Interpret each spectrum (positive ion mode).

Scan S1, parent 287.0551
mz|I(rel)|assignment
287.0546|999|precursor
269.0443|16|C15H9O5+ (loss of H2O)
259.0598|15|C14H11O5+ (loss of CO)
245.0441|168|C13H9O5+ (loss of C2H2O)
231.0650|6|
195.0285|130|C9H7O5+ (loss of C6H4O)
165.0179|7|C8H5O4+ (loss of C7H6O2)
153.0180|12|C7H5O4+ (loss of C8H6O2)
121.0394|11|
111.0438|16|
Result: Ion formula C15H11O6+; adduct and structure open. Class: Coumarins and derivatives. Confidence 1.00. Observed at 9.8 min.

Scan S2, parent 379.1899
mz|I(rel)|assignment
233.1208|101|C11H21O3S+ (loss of C5H10N2O3)
215.1103|97|C11H19O2S+ (loss of C5H12N2O4)
171.0765|51|C7H11N2O3+
161.0993|999|C8H17OS+
143.0887|125|C8H15S+
130.0498|113|C5H8NO3+
111.1165|159|C8H15+
88.0389|66|C3H6NO2+
87.0258|64|C4H7S+
84.0440|125|C4H6NO+
Result: C16H31N2O6S+; most likely C16H30N2O6S as [M+H]+. No structure assigned. Class: Carboxylic acids and derivatives. Confidence 0.97. Observed at 9.8 min.

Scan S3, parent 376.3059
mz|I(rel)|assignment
358.2943|77|C20H40NO4+ (loss of H2O)
340.2824|83|
322.2731|130|C20H36NO2+ (loss of 3 H2O)
304.2632|60|C20H34NO+ (loss of H8O4)
296.2569|109|C18H34NO2+ (loss of C2H8O3)
292.2631|101|C19H34NO+ (loss of CH8O4)
278.2474|202|C18H32NO+ (loss of C2H10O4)
260.2381|74|
95.0850|85|C7H11+
88.0751|999|C4H10NO+
Result: C20H42NO5+; most likely C20H41NO5 as [M+H]+. No structure assigned. Confidence 0.96. Observed at 9.8 min.

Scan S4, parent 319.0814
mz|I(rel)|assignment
301.1437|110|
273.1483|547|
255.2116|165|
245.0441|300|C13H9O5+ (loss of C3H6O2)
173.1326|96|
153.0178|999|C7H5O4+ (loss of C9H10O3)
151.0392|114|C8H7O3+ (loss of C8H8O4)
135.1167|135|
133.1013|88|
107.0850|105|C8H11+
Result: C16H15O7+; most likely C16H14O7 as [M+H]+. No structure assigned. Confidence 0.95. Observed at 9.8 min.
Chance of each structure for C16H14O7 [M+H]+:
- 21% COC1(O)C=CC(=C2CC(=O)c3c(O)cc(O)cc3O2)C=C1O
- 4% COC1(c2ccc(O)c(O)c2)CC(=O)c2c(O)cc(O)cc2O1 (in silico)
- 75% none of these

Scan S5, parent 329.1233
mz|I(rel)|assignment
149.0593|328|C9H9O2+ (loss of C6H12O6)
127.0387|59|C6H7O3+
125.0593|454|C7H9O2+
121.0642|999|C8H9O+
97.0643|202|C6H9O+
97.0280|65|C5H5O2+
93.0694|546|C7H9+
91.0536|81|C7H7+
85.0283|66|C4H5O2+
81.0695|180|C6H9+
Result: Ion formula C15H21O8+; adduct and structure open. Class: Prenol lipids. Confidence 1.00. Observed at 9.8 min.
Chance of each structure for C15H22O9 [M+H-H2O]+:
- 49% aucubin, OCC1=CC(O)C2C=COC(OC3OC(CO)C(O)C(O)C3O)C12
- 51% none of these

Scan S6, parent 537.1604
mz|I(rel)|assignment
365.0881|52|
261.0771|78|
219.0654|201|C12H11O4+
195.0645|37|
177.0547|285|C10H9O3+
153.0545|999|C8H9O3+
149.0597|455|C9H9O2+
141.0544|85|C7H9O3+
127.0386|37|
109.0643|86|C7H9O+
Result: C25H29O13+; most likely C25H28O13 as [M+H]+. No structure assigned. Confidence 0.93. Observed at 9.8 min.

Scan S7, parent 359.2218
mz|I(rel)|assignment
193.0857|523|C11H13O3+ (loss of C11H18O)
191.0698|247|C11H11O3+ (loss of C11H20O)
179.0700|390|C10H11O3+ (loss of C12H20O)
177.0541|272|C10H9O3+ (loss of C12H22O)
169.0493|797|C8H9O4+ (loss of C14H22)
167.0697|335|C9H11O3+ (loss of C13H20O)
161.0595|216|C10H9O2+ (loss of C12H22O2)
153.0543|999|C8H9O3+
121.1005|230|C9H13+
93.0694|240|C7H9+
Result: Ion formula C22H31O4+; adduct and structure open. Confidence 1.00. Observed at 9.9 min.

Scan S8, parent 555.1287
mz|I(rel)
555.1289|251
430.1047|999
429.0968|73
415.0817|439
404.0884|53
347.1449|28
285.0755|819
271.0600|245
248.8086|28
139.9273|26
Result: Unknown. Observed at 9.9 min.

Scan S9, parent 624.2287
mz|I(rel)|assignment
311.1279|821|C19H19O4+
291.1016|204|C19H15O3+
279.1017|987|C18H15O3+
251.1066|870|C17H15O2+
247.0755|169|C17H11O2+
219.0804|147|C16H11O+
187.0752|345|C12H11O2+
175.0752|373|C11H11O2+
161.0595|304|C10H9O2+
137.0594|999|C8H9O2+
Result: C29H38NO14+; most likely C29H34O14 as [M+NH4]+. No structure assigned. Confidence 0.91. Observed at 9.9 min.
Chance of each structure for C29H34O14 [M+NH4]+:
- 10% COc1cc(C2Oc3c(OC)cc(C=CCOC4OC(COC(=O)CC(=O)O)C(O)C(O)C4O)cc3C2CO)ccc1O (in silico)
- 90% none of these

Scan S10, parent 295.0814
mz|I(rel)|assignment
295.0814|220|precursor
249.0755|999|C13H13O5+ (loss of CH2O2)
231.0648|51|C13H11O4+ (loss of CH2O2 + H2O)
217.0484|27|
205.0492|731|C11H9O4+ (loss of C3H6O3)
193.0493|29|
153.0178|127|C7H5O4+ (loss of C7H10O3)
Result: C14H15O7+; most likely C14H14O7 as [M+H]+. No structure assigned. Class: Benzopyrans. Confidence 0.99. Observed at 9.9 min.
Chance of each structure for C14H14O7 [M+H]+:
- 15% O=C(O)C(O)CCCc1cc(=O)c2c(O)cc(O)cc2o1 (in silico)
- 85% none of these

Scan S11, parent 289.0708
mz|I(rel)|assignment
289.0715|65|precursor
187.0379|34|C11H7O3+ (loss of C4H6O3)
179.0345|36|
171.0286|82|C7H7O5+ (loss of C8H6O)
163.0390|704|C9H7O3+ (loss of C6H6O3)
153.0549|62|
153.0182|999|C7H5O4+ (loss of C8H8O2)
145.0284|117|C9H5O2+ (loss of C6H8O4)
135.0438|98|C8H7O2+ (loss of C7H6O4)
123.0439|28|C7H7O2+ (loss of C8H6O4)
Result: [M+H]+ of Eriodictyol (C15H12O6); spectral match. C1(c2ccc(O)c(O)c2)CC(=O)c2c(O)cc(O)cc2O1 Ambiguous: O=C1c2cc(O)cc(O)c2OCC1c1ccc(O)c(O)c1 fits too. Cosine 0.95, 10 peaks. Observed at 9.9 min.

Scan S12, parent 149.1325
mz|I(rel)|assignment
149.1320|146|precursor
121.1008|186|C9H13+ (loss of C2H4)
107.0850|562|C8H11+ (loss of C3H6)
105.0694|178|C8H9+ (loss of C3H8)
105.0443|84|
95.0851|127|C7H11+ (loss of C4H6)
95.0486|279|
93.0694|999|C7H9+ (loss of C4H8)
91.0538|370|C7H7+ (loss of C4H10)
81.0695|371|C6H9+ (loss of C5H8)
Result: Ion formula C11H17+; adduct and structure open. Confidence 1.00. Observed at 9.9 min.

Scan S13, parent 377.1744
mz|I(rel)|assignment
188.0375|89|C7H10NO3S+ (loss of C9H19NO3)
159.0836|999|C8H15OS+
142.0316|53|C6H8NOS+
139.0387|34|
130.0494|74|C5H8NO3+
127.1114|199|C8H15O+
122.0267|389|C3H8NO2S+
109.1007|35|
105.0001|33|
84.0439|78|C4H6NO+
Result: C16H29N2O6S+; most likely C16H28N2O6S as [M+H]+. No structure assigned. Class: Carboxylic acids and derivatives. Confidence 0.91. Observed at 10.0 min.

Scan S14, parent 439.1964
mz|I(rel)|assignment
191.1427|342|C13H19O+
173.1322|116|C13H17+
149.1318|99|C11H17+
147.1165|63|C11H15+
137.0957|601|C9H13O+
135.0800|112|C9H11O+
133.1007|999|C10H13+
127.0389|57|C6H7O3+
121.1007|113|C9H13+
107.0853|152|C8H11+
Result: Ion formula C22H31O9+; adduct and structure open. Confidence 0.94. Observed at 10.0 min.

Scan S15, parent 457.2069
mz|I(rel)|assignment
209.1535|122|C13H21O2+
191.1429|510|C13H19O+
173.1323|108|C13H17+
151.1115|51|C10H15O+
149.1322|140|C11H17+
137.0957|627|C9H13O+
135.0800|101|C9H11O+
133.1008|999|C10H13+
121.1008|78|C9H13+
107.0851|113|C8H11+
Result: Ion formula C22H33O10+; adduct and structure open. Class: Fatty Acyls. Confidence 1.00. Observed at 10.0 min.

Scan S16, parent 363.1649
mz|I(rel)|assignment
285.1845|98|
187.1325|287|C10H19O3+ (loss of C6H8O6)
141.0178|203|C6H5O4+
131.0331|91|C5H7O4+
113.0956|303|C7H13O+
113.0229|79|C5H5O3+
101.0233|78|C4H5O3+
95.0850|999|C7H11+
85.1007|213|C6H13+
85.0280|160|C4H5O2+
Result: Ion formula C16H27O9+; adduct and structure open. Confidence 1.00. Observed at 10.1 min.

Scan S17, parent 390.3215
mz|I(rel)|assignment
372.3112|84|
354.3012|60|
336.2898|104|
318.2787|74|C21H36NO+ (loss of H8O4)
306.2791|75|C20H36NO+ (loss of CH8O4)
296.2584|103|C18H34NO2+ (loss of C3H10O3)
278.2478|145|C18H32NO+ (loss of C3H12O4)
260.2372|45|C18H30N+ (loss of C3H14O5)
102.0909|999|C5H12NO+
95.0851|48|C7H11+
Result: C21H44NO5+; most likely C21H43NO5 as [M+H]+. No structure assigned. Confidence 0.81. Observed at 10.1 min.

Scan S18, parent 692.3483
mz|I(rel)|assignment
315.1941|119|C20H27O3+
305.2109|270|C19H29O3+
297.1837|144|C20H25O2+
287.2004|999|C19H27O2+
269.1896|552|C19H25O+
259.2051|265|C18H27O+
251.1800|97|
241.1954|190|C18H25+
227.1793|92|C17H23+
175.1481|99|C13H19+
Result: C32H54NO15+; most likely C32H50O15 as [M+NH4]+. No structure assigned. Confidence 0.90. Observed at 10.1 min.

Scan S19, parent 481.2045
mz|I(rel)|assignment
481.2045|337|precursor
437.2145|999|C21H34NaO8+ (loss of CO2)
419.2042|128|
395.2039|676|C19H32NaO7+ (loss of C3H2O3)
377.1934|67|C19H30NaO6+ (loss of C3H4O4)
275.1613|61|C15H24NaO3+
271.0421|55|C9H12NaO8+
233.1507|169|C13H22NaO2+
195.1738|63|C13H23O+
177.1633|63|C13H21+
Result: C22H34NaO10+; most likely C22H34O10 as [M+Na]+. No structure assigned. Confidence 0.97. Observed at 10.1 min.
Chance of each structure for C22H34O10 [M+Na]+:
- 35% CC1=CC(=O)CC(C)(C)C1CCC(C)OC1OC(COC(=O)CC(=O)O)C(O)C(O)C1O
- 65% none of these

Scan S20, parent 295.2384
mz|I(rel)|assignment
295.2383|161|precursor
222.1742|28|
222.1488|999|C13H20NO2+ (loss of C4H11N)
194.1536|73|C12H20NO+ (loss of C5H11NO)
172.1027|22|
156.1014|73|C8H14NO2+ (loss of C9H17N)
155.8233|21|
123.1164|632|C9H15+ (loss of C8H16N2O2)
120.0802|21|
81.0695|57|C6H9+
Result: C17H31N2O2+; most likely C17H30N2O2 as [M+H]+. No structure assigned. Confidence 0.99. Observed at 10.2 min.
Chance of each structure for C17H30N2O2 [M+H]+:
- 7% CC1(C)CC(N2C(=O)CC(C(C)(C)C)C2=O)CC(C)(C)N1
- 5% CCC(C)C1CC(=O)N(C2CC(C)(C)NC(C)(C)C2)C1=O
- 4% CCCCC1CC(=O)N(C2CC(C)(C)NC(C)(C)C2)C1=O
- 3% CC(C)CC1CC(=O)N(C2CC(C)(C)NC(C)(C)C2)C1=O
- 81% none of these

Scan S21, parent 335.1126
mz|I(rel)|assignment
231.1014|999|C14H15O3+ (loss of C3H4O4)
213.0907|510|C14H13O2+ (loss of C3H6O5)
203.1063|326|C13H15O2+ (loss of C4H4O5)
198.0672|330|C13H10O2+•
185.0958|646|C13H13O+ (loss of C4H6O6)
175.1113|611|C12H15O+ (loss of C5H4O6)
161.0956|421|C11H13O+ (loss of C6H6O6)
159.0798|327|C11H11O+ (loss of C6H8O6)
149.0593|901|C9H9O2+ (loss of C8H10O5)
135.0799|275|C9H11O+
Result: C17H19O7+; most likely C17H18O7 as [M+H]+. No structure assigned. Confidence 0.92. Observed at 10.2 min.

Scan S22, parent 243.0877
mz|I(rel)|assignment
243.0878|516|precursor
218.0922|41|
216.0766|999|C11H10N3O2+ (loss of HCN)
200.0815|56|C11H10N3O+ (loss of HNCO)
198.0660|326|C11H8N3O+ (loss of CH3NO)
172.0867|938|C10H10N3+ (loss of C2HNO2)
170.0715|43|C10H8N3+ (loss of C2H3NO2)
145.0757|55|C9H9N2+ (loss of C3H2N2O2)
107.9945|27|
Result: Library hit: lumichrome; C12H10N4O2; [M+H]+; Cc1cc2nc3nc(O)nc(O)c3nc2cc1C. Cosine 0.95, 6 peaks. Observed at 10.2 min.

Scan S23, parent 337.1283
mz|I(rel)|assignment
233.1174|673|C14H17O3+ (loss of C3H4O4)
215.1067|261|C14H15O2+ (loss of C3H6O5)
187.1118|365|C13H15O+ (loss of C4H6O6)
173.0962|905|C12H13O+ (loss of C5H8O6)
161.0961|999|C11H13O+ (loss of C6H8O6)
159.1169|144|C12H15+ (loss of C5H6O7)
149.0597|123|C9H9O2+ (loss of C8H12O5)
145.1012|142|C11H13+ (loss of C6H8O7)
133.1012|191|C10H13+
119.0855|213|C9H11+
Result: C17H21O7+; most likely C17H20O7 as [M+H]+. No structure assigned. Confidence 0.96. Observed at 10.2 min.

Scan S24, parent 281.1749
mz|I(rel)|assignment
161.0955|64|C11H13O+ (loss of C5H12O3)
157.1008|71|
155.0698|999|C8H11O3+ (loss of C8H14O)
137.0593|343|C8H9O2+ (loss of C8H16O2)
119.0486|78|C8H7O+ (loss of C8H18O3)
109.0642|291|C7H9O+ (loss of C9H16O3)
95.0487|283|C6H7O+ (loss of C10H18O3)
93.0695|204|C7H9+ (loss of C9H16O4)
91.0539|112|C7H7+ (loss of C9H18O4)
81.0694|108|C6H9+
Result: C16H25O4+; most likely C16H24O4 as [M+H]+. No structure assigned. Confidence 0.93. Observed at 10.2 min.

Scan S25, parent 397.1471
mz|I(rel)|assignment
397.1473|152|precursor
353.1571|80|C16H26NaO7+ (loss of CO2)
311.1465|233|C14H24NaO6+ (loss of C3H2O3)
293.1358|999|C14H22NaO5+ (loss of C3H4O4)
249.1460|166|C13H22NaO3+ (loss of C4H4O6)
206.0441|55|
193.1585|57|C13H21O+
178.0494|55|
126.9995|79|C3H4NaO4+
109.1006|60|C8H13+
Result: Ion formula C17H26NaO9+; adduct and structure open. May be an in-source fragment. Confidence 1.00. Observed at 10.3 min.

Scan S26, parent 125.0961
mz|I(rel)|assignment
125.0955|187|precursor
109.0643|79|C7H9O+ (loss of CH4)
107.0851|90|C8H11+ (loss of H2O)
105.0694|139|
97.1009|127|C7H13+ (loss of CO)
95.0486|154|C6H7O+ (loss of C2H6)
91.0538|378|C7H7+ (loss of CH6O)
83.0487|250|C5H7O+ (loss of C3H6)
82.0648|94|
81.0694|999|C6H9+ (loss of C2H4O)
Result: C8H13O+; most likely C8H12O as [M+H]+. No structure assigned. Confidence 0.92. Observed at 10.3 min.
Chance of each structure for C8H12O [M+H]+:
- 6% 3,4-dimethyl-2-methylidenecyclopentan-1-one, C=C1C(=O)CC(C)C1C
- 4% 4,4-dimethyl-2-methylidenecyclopentan-1-one, C=C1CC(C)(C)CC1=O
- 90% none of these

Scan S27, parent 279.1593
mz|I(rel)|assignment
215.1428|653|C15H19O+ (loss of CH2O2 + H2O)
177.0909|354|C11H13O2+ (loss of C5H10O2)
173.1322|385|C13H17+ (loss of C3H6O4)
159.0799|412|C11H11O+ (loss of C5H12O3)
149.0957|658|C10H13O+ (loss of C6H10O3)
133.1006|350|C10H13+ (loss of C6H10O4)
131.0851|566|C10H11+ (loss of C6H12O4)
123.0800|999|C8H11O+ (loss of C8H12O3)
105.0694|365|C8H9+ (loss of C8H14O4)
85.0644|842|C5H9O+ (loss of C11H14O3)
Result: C16H23O4+; most likely C16H22O4 as [M+H]+. No structure assigned. Confidence 0.97. Observed at 10.3 min.

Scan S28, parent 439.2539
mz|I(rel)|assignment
393.3125|58|
246.7773|51|
147.0653|63|C6H11O4+
145.0495|118|C6H9O4+
129.0542|267|C6H9O3+
127.0385|119|C6H7O3+
97.0280|113|C5H5O2+
86.8723|51|
85.0279|999|C4H5O2+
83.0485|65|C5H7O+
Result: C20H39O10+; most likely C20H38O10 as [M+H]+. No structure assigned. Class: Fatty Acyls. Confidence 0.95. Observed at 10.3 min.
Chance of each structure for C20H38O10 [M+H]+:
- 11% CCCCCCCCOC1OC(CO)C(O)C(O)C1OC1OC(C)C(O)C(O)C1O
- 4% CCCCCCCCOC1OC(CO)C(OC2OC(C)C(O)C(O)C2O)C(O)C1O
- 4% CCCCCCCCOC1OC(COC2OC(C)C(O)C(O)C2O)C(O)C(O)C1O
- 3% CCCCCCCCOC1OC(CO)C(O)C(OC2OC(C)C(O)C(O)C2O)C1O
- 78% none of these

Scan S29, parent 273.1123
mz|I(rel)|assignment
245.1170|999|C15H17O3+ (loss of CO)
217.1227|91|C14H17O2+ (loss of C2O2)
217.0857|812|C13H13O3+ (loss of C3H4O)
203.1063|454|C13H15O2+ (loss of C3H2O2)
203.0705|158|C12H11O3+ (loss of C4H6O)
175.0748|125|C11H11O2+ (loss of C5H6O2)
171.0288|168|
153.0178|687|C7H5O4+ (loss of C9H12)
147.0436|315|C9H7O2+ (loss of C7H10O2)
119.0489|83|C8H7O+ (loss of C8H10O3)
Result: Ion formula C16H17O4+; adduct and structure open. Confidence 0.99. Observed at 10.3 min.

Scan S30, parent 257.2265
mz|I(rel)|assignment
257.2264|507|precursor
175.1480|489|C13H19+ (loss of C6H10)
161.1322|947|C12H17+ (loss of C7H12)
149.1322|441|C11H17+ (loss of C8H12)
147.1165|999|C11H15+ (loss of C8H14)
135.1164|406|C10H15+ (loss of C9H14)
133.1008|359|C10H13+ (loss of C9H16)
121.1007|312|C9H13+ (loss of C10H16)
109.1007|544|C8H13+ (loss of C11H16)
95.0851|570|C7H11+ (loss of C12H18)
Result: Ion formula C19H29+; adduct and structure open. Class: Steroids and steroid derivatives. Confidence 1.00. Observed at 10.3 min.
Chance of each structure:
- 11% Androstane-3,17-diol, CC12CCC3C(CCC4CC(O)CCC43C)C1CCC2O as [M+H-2H2O]+
- 9% CC12CCCC1C1CC=C3CC(O)CCC3(C)C1CC2 as [M+H-H2O]+
- 9% CC12CCCC=C1CCC1C2CCC2(C)C(O)CCC12 as [M+H-H2O]+
- 71% none of these

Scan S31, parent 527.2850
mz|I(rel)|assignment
283.1170|150|C14H19O6+
209.1529|91|C13H21O2+
200.8707|63|
191.1431|164|C13H19O+
173.1295|62|
157.0853|141|C8H13O3+
149.0959|91|C10H13O+
139.0748|926|C8H11O2+
121.0643|999|C8H9O+
93.0694|302|C7H9+
Result: Ion formula C27H43O10+; adduct and structure open. Confidence 0.95. Observed at 10.4 min.

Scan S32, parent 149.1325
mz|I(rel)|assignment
149.1323|130|precursor
121.1007|156|C9H13+ (loss of C2H4)
109.0642|63|
107.0850|560|C8H11+ (loss of C3H6)
105.0694|157|C8H9+ (loss of C3H8)
95.0854|79|C7H11+ (loss of C4H6)
95.0487|244|
93.0694|999|C7H9+ (loss of C4H8)
91.0538|406|C7H7+ (loss of C4H10)
81.0695|415|C6H9+ (loss of C5H8)
Result: Ion formula C11H17+; adduct and structure open. Confidence 1.00. Observed at 10.4 min.

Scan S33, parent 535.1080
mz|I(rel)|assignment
449.1087|121|
329.0653|50|C17H13O7+
287.0549|999|C15H11O6+
287.0176|24|
127.0384|56|C6H7O3+
109.0280|40|C6H5O2+
85.0278|34|
Result: C24H23O14+; most likely C24H22O14 as [M+H]+. No structure assigned. Confidence 0.94. Observed at 10.4 min.

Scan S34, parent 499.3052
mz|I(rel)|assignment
499.3083|156|precursor
481.2951|813|
463.2834|216|C30H39O4+ (loss of 2 H2O)
453.3000|817|C29H41O4+ (loss of CH2O2)
435.2892|999|C29H39O3+ (loss of CH2O2 + H2O)
417.2775|149|C29H37O2+ (loss of CH6O4)
255.1738|262|C18H23O+
247.1332|111|
221.1528|132|C14H21O2+
215.1422|107|C15H19O+
Result: Ion formula C30H43O6+; adduct and structure open. Confidence 1.00. Observed at 10.4 min.

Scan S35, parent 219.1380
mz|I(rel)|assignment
173.1321|689|C13H17+ (loss of CH2O2)
159.1164|815|C12H15+ (loss of C2H4O2)
149.0592|643|C9H9O2+ (loss of C5H10)
147.1165|729|C11H15+ (loss of C3H4O2)
145.1007|629|C11H13+ (loss of C3H6O2)
133.1007|999|C10H13+ (loss of C4H6O2)
131.0851|915|C10H11+ (loss of C4H8O2)
119.0850|700|C9H11+ (loss of C5H8O2)
105.0694|804|C8H9+ (loss of C6H10O2)
91.0538|771|C7H7+ (loss of C7H12O2)
Result: Ion formula C14H19O2+; adduct and structure open. Confidence 1.00. Observed at 10.4 min.

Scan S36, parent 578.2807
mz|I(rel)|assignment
237.1486|414|C14H21O3+
219.1380|999|C14H19O2+
207.1378|40|C13H19O2+
201.1273|76|C14H17O+
191.1429|58|C13H19O+
175.1482|37|
173.1324|67|C13H17+
149.1323|230|C11H17+
147.1167|266|C11H15+
85.0281|32|
Result: C26H44NO13+; most likely C26H40O13 as [M+NH4]+. No structure assigned. Confidence 0.99. Observed at 10.4 min.

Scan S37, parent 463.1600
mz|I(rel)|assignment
386.8201|32|
358.0281|34|
301.1067|40|C17H17O5+ (loss of C6H10O5)
301.0687|36|
215.1431|37|
187.1478|57|C14H19+
159.1170|53|C12H15+
135.0436|999|C8H7O2+
121.0279|178|C7H5O2+
Result: Ion formula probably C23H27O10+. Confidence 0.83. Observed at 10.5 min.

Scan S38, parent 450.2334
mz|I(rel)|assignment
361.0388|107|
167.1426|162|C11H19O+
149.1322|999|C11H17+
127.0385|114|C6H7O3+
121.1006|116|C9H13+
109.1007|230|C8H13+
107.0850|133|C8H11+
93.0694|101|C7H9+
85.0644|79|C5H9O+
85.0279|71|C4H5O2+
Result: C20H36NO10+; most likely C20H32O10 as [M+NH4]+. No structure assigned. Confidence 0.97. Observed at 10.5 min.

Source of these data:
Organism: Sorghum bicolor
MS platform: Orbitrap Fusion
Study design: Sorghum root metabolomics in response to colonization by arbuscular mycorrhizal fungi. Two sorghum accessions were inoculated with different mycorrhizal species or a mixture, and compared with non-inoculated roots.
Strain: accession PI29
Material: root
Method: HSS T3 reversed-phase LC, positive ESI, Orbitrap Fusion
Data set: Sorghum Root Metabolomics
